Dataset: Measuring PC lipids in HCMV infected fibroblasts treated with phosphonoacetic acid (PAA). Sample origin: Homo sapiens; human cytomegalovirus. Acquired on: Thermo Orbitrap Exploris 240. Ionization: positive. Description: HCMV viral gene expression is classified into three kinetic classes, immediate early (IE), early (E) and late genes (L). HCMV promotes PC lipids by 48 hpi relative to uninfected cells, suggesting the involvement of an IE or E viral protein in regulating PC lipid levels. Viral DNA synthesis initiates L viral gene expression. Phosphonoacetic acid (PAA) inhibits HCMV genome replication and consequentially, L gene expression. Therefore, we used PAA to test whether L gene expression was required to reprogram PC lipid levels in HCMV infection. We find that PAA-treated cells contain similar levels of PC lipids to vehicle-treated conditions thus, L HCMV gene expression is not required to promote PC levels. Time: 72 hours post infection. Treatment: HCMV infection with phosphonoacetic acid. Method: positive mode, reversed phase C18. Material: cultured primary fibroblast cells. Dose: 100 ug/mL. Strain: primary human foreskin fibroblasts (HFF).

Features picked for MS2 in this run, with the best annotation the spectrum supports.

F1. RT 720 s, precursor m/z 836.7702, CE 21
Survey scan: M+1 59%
(95.0856, 30) <C7H11+>;(134.8774, 20);(245.2586, 20);(265.2520, 23);(535.4699, 29);(537.4872, 333) <C34H65O4+>;(549.4867, 93) <C35H65O4+>;(551.5026, 228) <C35H67O4+>;(563.5026, 664) <C36H67O4+>;(565.5185, 94) <C36H69O4+>;(577.5189, 305) <C37H69O4+>;(583.8887, 24);(591.5329, 65) <C38H71O4+>;(836.7696, 999) <C52H102NO6+ precursor>
Annotation: triacylglycerol; TG 49:1; C52H98O6; [M+NH4]+.

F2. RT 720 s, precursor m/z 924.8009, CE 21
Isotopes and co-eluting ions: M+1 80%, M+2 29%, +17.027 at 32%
(109.1011, 30) <C8H13+>;(117.0699, 14) <C9H9+>;(119.0858, 17) <C9H11+>;(121.1014, 13) <C9H13+>;(123.1165, 17) <C9H15+>;(131.0853, 17) <C10H11+>;(133.1013, 21) <C10H13+>;(135.1168, 19) <C10H15+>;(159.1162, 19) <C12H15+>;(173.1326, 22) <C13H17+>;(201.1636, 20) <C15H21+>;(203.1794, 34) <C15H23+>;(265.2526, 31) <C18H33O+>;(287.2376, 18) <C20H31O+>;(295.2415, 17) <C22H31+>;(313.2528, 44) <C22H33O+>;(313.2734, 25) <C19H37O3+>;(339.2898, 39) <C21H39O3+>;(575.5022, 30) <C37H67O4+>;(577.5197, 161) <C37H69O4+>;(601.5182, 26) <C39H69O4+>;(603.5353, 115) <C39H71O4+>;(625.5191, 182) <C41H69O4+>;(627.5363, 17) <C41H71O4+>;(651.5349, 137) <C43H71O4+>;(653.5494, 17) <C43H73O4+>;(907.7783, 42);(924.8017, 999) <C59H106NO6+ precursor>
Annotation: triacylglycerol; TG 56:6; C59H102O6; [M+NH4]+.

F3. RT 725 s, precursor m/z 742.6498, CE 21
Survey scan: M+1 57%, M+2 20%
(135.1169, 37);(147.1171, 49) <C11H15+>;(161.1329, 60) <C12H17+>;(175.1482, 35);(369.3517, 999) <C27H45+>;(742.6502, 136) <C51H84NO2+ precursor>
Annotation: CE 24:6, C51H80O2, [M+NH4]+; cholesteryl ester by its class-specific fragments.

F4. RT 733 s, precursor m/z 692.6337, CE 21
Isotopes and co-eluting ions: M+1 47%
(135.1167, 31);(147.1171, 38);(161.1325, 47) <C12H17+>;(243.2111, 37);(369.3514, 999) <C27H45+>;(370.3567, 39)
Annotation: Fragments are those of a cholesteryl ester. Mass fits CE 20:3, C47H78O2, as [M+NH4]+.

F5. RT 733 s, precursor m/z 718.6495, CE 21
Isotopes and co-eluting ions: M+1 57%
(135.1170, 56) <C10H15+>;(147.1169, 72) <C11H15+>;(161.1327, 46) <C12H17+>;(175.1481, 41) <C13H19+>;(369.3222, 42);(369.3515, 793) <C27H45+>;(370.3549, 999)
Annotation: [M+NH4]+ of CE 22:4, C49H80O2 (rule-based lipid annotation).

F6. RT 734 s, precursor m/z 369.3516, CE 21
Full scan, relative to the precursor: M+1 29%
(57.0699, 10) <C4H9+>;(81.0699, 12) <C6H9+>;(83.0855, 11) <C6H11+>;(95.0855, 20) <C7H11+>;(97.1012, 12) <C7H13+>;(109.1012, 23) <C8H13+>;(111.1169, 11) <C8H15+>;(121.1012, 11) <C9H13+>;(135.1168, 39) <C10H15+>;(147.1168, 51) <C11H15+>;(149.1325, 25) <C11H17+>;(161.1325, 47) <C12H17+>;(163.1481, 13) <C12H19+>;(175.1482, 26) <C13H19+ loss of C14H26>;(189.1638, 21) <C14H21+ loss of C13H24>;(203.0832, 14);(203.1797, 15) <C15H23+ loss of C12H22>;(215.1792, 17) <C16H23+ loss of C11H22>;(217.1955, 12) <C16H25+ loss of C11H20>;(219.2106, 10) <C16H27+ loss of C11H18>;(229.1953, 11) <C17H25+ loss of C10H20>;(233.2264, 12) <C17H29+ loss of C10H16>;(243.2106, 25) <C18H27+ loss of C9H18>;(257.2260, 13) <C19H29+ loss of C8H16>;(259.2422, 19) <C19H31+ loss of C8H14>;(273.2584, 12) <C20H33+ loss of C7H12>;(287.2736, 12) <C21H35+ loss of C6H10>;(369.3515, 999) <C27H45+ precursor>
Annotation: Composition C27H45+; not identified further. May be an in-source fragment. Estimated probability 1.00. Possibly an in-source product of F4.

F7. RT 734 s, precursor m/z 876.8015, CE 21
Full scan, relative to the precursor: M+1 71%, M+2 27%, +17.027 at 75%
(95.0855, 59) <C7H11+>;(109.1011, 30);(265.2525, 49) <C18H33O+>;(577.5187, 556) <C37H69O4+>;(578.5219, 999);(603.5342, 203) <C39H71O4+>;(604.5376, 457);(606.5521, 32);(876.7997, 44) <C55H106NO6+ precursor>
Annotation: Lipid: TG 52:2 (C55H102O6, [M+NH4]+).

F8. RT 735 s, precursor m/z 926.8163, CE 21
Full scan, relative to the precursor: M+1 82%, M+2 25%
(97.1010, 20) <C7H13+>;(105.0699, 13) <C8H9+>;(109.1011, 25) <C8H13+>;(121.1010, 23) <C9H13+>;(123.1169, 17) <C9H15+>;(135.1166, 18) <C10H15+>;(145.1008, 12);(177.1633, 19) <C13H21+>;(184.0737, 16);(185.0840, 12);(271.2416, 13) <C20H31+>;(289.2531, 16) <C20H33O+>;(297.2574, 18) <C22H33+>;(315.2682, 36) <C22H35O+>;(339.2889, 31) <C21H39O3+>;(575.5027, 42) <C37H67O4+>;(577.5192, 136) <C37H69O4+>;(578.5222, 16);(601.5194, 25) <C39H69O4+>;(603.5342, 137) <C39H71O4+>;(625.5188, 13) <C41H69O4+>;(627.5342, 316) <C41H71O4+>;(628.5389, 15);(629.5485, 33) <C41H73O4+>;(653.5485, 84) <C43H73O4+>;(655.5645, 44) <C43H75O4+>;(909.7872, 48);(926.8168, 999) <C59H108NO6+ precursor>
Annotation: Lipid: TG 56:5 (C59H104O6, [M+NH4]+).

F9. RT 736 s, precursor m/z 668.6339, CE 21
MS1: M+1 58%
(147.1171, 31);(161.1327, 41) <C12H17+>;(229.1946, 32);(369.3517, 999) <C27H45+>
Annotation: [M+NH4]+ of CE 18:1, C45H78O2 (rule-based lipid annotation).

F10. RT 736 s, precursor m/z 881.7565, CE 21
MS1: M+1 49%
(577.5187, 28) <C37H69O4+>;(599.5005, 41) <C37H68NaO4+>;(603.5343, 11) <C39H71O4+>;(625.5156, 24) <C39H70NaO4+>;(881.7562, 999) <C55H102NaO6+ precursor>
Annotation: Likely formula C55H102O6 ([M+Na]+, ion C55H102NaO6+). Estimated probability 0.98.

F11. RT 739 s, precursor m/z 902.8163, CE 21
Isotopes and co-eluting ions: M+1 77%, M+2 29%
(95.0854, 32);(265.2522, 44) <C18H33O+>;(603.5341, 474) <C39H71O4+>;(604.5375, 999)
Annotation: [M+NH4]+ of TG 54:3, C57H104O6 (rule-based lipid annotation).

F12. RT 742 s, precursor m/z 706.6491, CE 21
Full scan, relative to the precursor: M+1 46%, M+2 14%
(89.9869, 46);(90.9278, 40);(91.1024, 46);(161.1326, 54) <C12H17+>;(174.0336, 42);(174.0995, 44);(184.0741, 79);(243.2105, 46) <C18H27+>;(282.9558, 40);(369.3517, 999) <C27H45+>;(509.0049, 50);(627.8243, 44);(670.5356, 44);(706.6500, 62) <C48H84NO2+ precursor>
Annotation: Lipid: CE 21:3 (C48H80O2, [M+NH4]+).

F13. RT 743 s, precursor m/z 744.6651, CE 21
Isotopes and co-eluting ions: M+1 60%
(135.1168, 40);(147.1174, 34);(233.2267, 30);(243.2108, 30);(369.3516, 999) <C27H45+>;(744.6644, 124) <C51H86NO2+ precursor>
Annotation: CE 24:5, C51H82O2, [M+NH4]+; cholesteryl ester by its class-specific fragments.

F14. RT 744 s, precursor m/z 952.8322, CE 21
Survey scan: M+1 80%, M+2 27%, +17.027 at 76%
(109.1013, 28) <C8H13+>;(121.1011, 22) <C9H13+>;(123.1173, 16) <C9H15+>;(152.1006, 15);(189.1073, 17);(221.8314, 15);(265.2520, 23) <C18H33O+>;(297.2565, 22);(339.2896, 30) <C21H39O3+>;(601.5172, 23) <C39H69O4+>;(603.5336, 167) <C39H71O4+>;(605.5504, 32) <C39H73O4+>;(625.5205, 20) <C41H69O4+>;(629.5524, 21);(651.5339, 52) <C43H71O4+>;(653.5493, 261) <C43H73O4+>;(654.5528, 22);(655.5668, 20) <C43H75O4+>;(679.5645, 32) <C45H75O4+>;(935.8069, 49) <C61H107O6+ loss of NH3>;(952.8320, 999) <C61H110NO6+ precursor>
Annotation: Level 3: TG 58:6 | C61H106O6 | [M+NH4]+. Sum composition; the individual chains are not resolved.

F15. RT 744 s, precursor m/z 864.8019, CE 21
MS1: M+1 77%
(95.0856, 51) <C7H11+>;(97.1012, 26) <C7H13+>;(109.1010, 24) <C8H13+>;(133.0856, 29);(172.1786, 18);(184.1694, 28) <C11H22NO+>;(265.2526, 22) <C18H33O+>;(280.1084, 19);(343.9904, 16);(551.5032, 107) <C35H67O4+>;(563.5020, 204) <C36H67O4+>;(565.5175, 327) <C36H69O4+>;(566.5254, 22);(577.5179, 306) <C37H69O4+>;(578.5227, 23);(579.5323, 85);(591.5336, 458) <C38H71O4+>;(592.5387, 31);(605.5504, 87) <C39H73O4+>;(864.8011, 999) <C54H106NO6+ precursor>
Annotation: Level 3: TG 51:1 | C54H102O6 | [M+NH4]+.

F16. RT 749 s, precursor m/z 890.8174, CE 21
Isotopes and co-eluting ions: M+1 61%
(95.0859, 23);(109.1011, 30) <C8H13+>;(265.2529, 39) <C18H33O+>;(494.3927, 20);(563.5029, 37) <C36H67O4+>;(577.5186, 238) <C37H69O4+>;(589.5181, 106) <C38H69O4+>;(591.5344, 665) <C38H71O4+>;(592.5384, 62);(603.5340, 209) <C39H71O4+>;(605.5487, 101) <C39H73O4+>;(617.5503, 204) <C40H73O4+>;(619.5652, 21);(890.8174, 999) <C56H108NO6+ precursor>
Annotation: Level 3: TG 53:2 | C56H104O6 | [M+NH4]+.

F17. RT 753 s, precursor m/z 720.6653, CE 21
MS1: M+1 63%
(126.9071, 42);(135.1169, 68) <C10H15+>;(147.1166, 47) <C11H15+>;(161.1326, 103) <C12H17+>;(202.0898, 74);(369.3517, 867) <C27H45+>;(370.3550, 999);(426.3566, 41);(495.2665, 81);(517.0385, 46);(537.4740, 40);(551.3280, 137);(607.3910, 199);(663.4529, 167)
Annotation: Lipid: CE 22:3 (C49H82O2, [M+NH4]+). The chain is known only by its carbons and double bonds.

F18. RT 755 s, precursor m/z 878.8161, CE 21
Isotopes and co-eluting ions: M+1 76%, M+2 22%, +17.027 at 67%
(95.0854, 43) <C7H11+>;(97.1012, 19);(109.1012, 20);(239.2374, 33) <C16H31O+>;(265.2524, 23);(551.5026, 118) <C35H67O4+>;(577.5187, 491) <C37H69O4+>;(578.5226, 40);(579.5342, 467) <C37H71O4+>;(580.5385, 23);(605.5496, 599) <C39H73O4+>;(606.5536, 45);(878.8166, 999) <C55H108NO6+ precursor>
Annotation: Level 3: TG 52:1 | C55H104O6 | [M+NH4]+. Sum composition; the individual chains are not resolved.

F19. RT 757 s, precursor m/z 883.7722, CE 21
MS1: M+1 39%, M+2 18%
(577.5193, 17) <C37H69O4+>;(579.5368, 11);(599.5018, 25) <C37H68NaO4+>;(601.5164, 23) <C37H70NaO4+>;(605.5505, 11) <C39H73O4+>;(627.5330, 21) <C39H72NaO4+>;(883.7726, 999) <C55H104NaO6+ precursor>
Annotation: Likely formula C55H104O6 ([M+Na]+, ion C55H104NaO6+). Estimated probability 0.98.

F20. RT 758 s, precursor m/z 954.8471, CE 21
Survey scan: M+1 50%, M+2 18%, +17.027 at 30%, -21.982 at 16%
(107.0853, 24) <C8H11+>;(109.1012, 34) <C8H13+>;(121.1013, 23) <C9H13+>;(135.1169, 30) <C10H15+>;(142.0146, 17);(184.0736, 20);(205.1945, 22) <C15H25+>;(229.2421, 17);(265.2527, 20) <C18H33O+>;(308.2974, 17);(317.2844, 36) <C22H37O+>;(339.2890, 34) <C21H39O3+>;(383.4668, 23);(402.1538, 18);(568.3744, 18);(603.5341, 223) <C39H71O4+>;(627.5297, 21);(629.5500, 42) <C41H73O4+>;(631.5635, 37);(653.5507, 25) <C43H73O4+>;(655.5657, 389) <C43H75O4+>;(656.5683, 27);(670.0243, 18);(681.5782, 26);(790.1907, 18);(828.7484, 19);(937.8275, 50);(954.8487, 999) <C61H112NO6+ precursor>
Annotation: Lipid: TG 58:5 (C61H108O6, [M+NH4]+).
